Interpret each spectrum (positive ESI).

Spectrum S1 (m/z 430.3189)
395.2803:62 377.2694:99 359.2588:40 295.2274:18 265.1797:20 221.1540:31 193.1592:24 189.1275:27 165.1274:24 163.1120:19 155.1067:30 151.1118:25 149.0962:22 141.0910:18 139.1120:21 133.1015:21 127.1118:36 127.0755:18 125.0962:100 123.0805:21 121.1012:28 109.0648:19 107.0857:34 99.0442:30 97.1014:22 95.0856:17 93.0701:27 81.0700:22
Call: Likely formula C23H40O6 ([M+NH4]+, ion C23H44NO6+). (p = 0.90). RT 271 s.
Annotated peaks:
  m/z 81.0700 C6H9+
  m/z 93.0701 C7H9+
  m/z 95.0856 C7H11+
  m/z 97.1014 C7H13+
  m/z 99.0442 C5H7O2+
  m/z 107.0857 C8H11+
  m/z 109.0648 C7H9O+
  m/z 127.0755 C7H11O2+
  m/z 127.1118 C8H15O+
  m/z 139.1120 C9H15O+
  m/z 141.0910 C8H13O2+
  m/z 151.1118 C10H15O+
  m/z 155.1067 C9H15O2+
  m/z 163.1120 C11H15O+
  m/z 165.1274 C11H17O+
  m/z 189.1275 C13H17O+
  m/z 193.1592 C13H21O+
  m/z 221.1540 C14H21O2+
  m/z 295.2274 C18H31O3+
  m/z 359.2588 C23H35O3+ (loss of H9NO3)
  m/z 377.2694 C23H37O4+ (loss of 2 H2O + NH3)
  m/z 395.2803 C23H39O5+ (loss of H2O + NH3)

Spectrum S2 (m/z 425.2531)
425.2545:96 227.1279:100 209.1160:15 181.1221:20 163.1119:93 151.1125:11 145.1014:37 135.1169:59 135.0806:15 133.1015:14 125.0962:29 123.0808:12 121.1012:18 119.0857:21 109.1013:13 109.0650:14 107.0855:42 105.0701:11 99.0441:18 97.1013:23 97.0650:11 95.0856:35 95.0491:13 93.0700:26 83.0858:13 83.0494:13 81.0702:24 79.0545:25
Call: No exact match. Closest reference: FA 18:3;O2 ([M+H-H2O]+ 293.2111), shifted by +132.0423 (+C5H8O4). 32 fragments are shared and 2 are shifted. Ion formula C23H37O7+. The scaffold is a hypothesis. RT 272 s.
Annotated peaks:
  m/z 79.0545 C6H7+
  m/z 81.0702 C6H9+
  m/z 83.0494 C5H7O+
  m/z 83.0858 C6H11+
  m/z 93.0700 C7H9+
  m/z 95.0491 C6H7O+
  m/z 95.0856 C7H11+
  m/z 97.0650 C6H9O+
  m/z 97.1013 C7H13+
  m/z 105.0701 C8H9+
  m/z 107.0855 C8H11+
  m/z 109.0650 C7H9O+
  m/z 109.1013 C8H13+
  m/z 119.0857 C9H11+
  m/z 135.1169 C10H15+
  m/z 151.1125 C10H15O+
  m/z 163.1119 C11H15O+
  m/z 227.1279 C12H19O4+
  m/z 425.2545 C23H37O7+ (precursor)

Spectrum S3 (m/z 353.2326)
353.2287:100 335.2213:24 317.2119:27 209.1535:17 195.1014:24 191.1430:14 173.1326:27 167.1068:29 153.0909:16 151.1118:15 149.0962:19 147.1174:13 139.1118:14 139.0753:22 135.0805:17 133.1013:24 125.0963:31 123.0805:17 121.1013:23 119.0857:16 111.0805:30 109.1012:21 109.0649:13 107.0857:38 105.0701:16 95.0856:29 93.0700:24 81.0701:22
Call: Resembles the [M+H-H2O]+ spectrum of FA 18:2;O3 (m/z 311.2217); the precursor differs by +C2H2O. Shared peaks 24, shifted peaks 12. Ion formula C20H33O5+. The formula is firmer than the structure. RT 272 s.
Annotated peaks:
  m/z 81.0701 C6H9+
  m/z 93.0700 C7H9+
  m/z 95.0856 C7H11+
  m/z 105.0701 C8H9+
  m/z 107.0857 C8H11+
  m/z 109.0649 C7H9O+
  m/z 109.1012 C8H13+
  m/z 111.0805 C7H11O+
  m/z 119.0857 C9H11+
  m/z 139.0753 C8H11O2+
  m/z 139.1118 C9H15O+
  m/z 147.1174 C11H15+
  m/z 151.1118 C10H15O+
  m/z 153.0909 C9H13O2+
  m/z 167.1068 C10H15O2+
  m/z 173.1326 C13H17+
  m/z 191.1430 C13H19O+
  m/z 317.2119 C20H29O3+ (loss of 2 H2O)
  m/z 335.2213 C20H31O4+ (loss of H2O)
  m/z 353.2287 C20H33O5+ (precursor)

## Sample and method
Source given for the study: Homo sapiens
Mass spectrometer: Q Exactive
Preparation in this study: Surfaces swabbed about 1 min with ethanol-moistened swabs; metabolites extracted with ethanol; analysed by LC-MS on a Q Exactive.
Material: surface swab
Extract: ethanol
Setting: house
Title: Homechem LCMS data
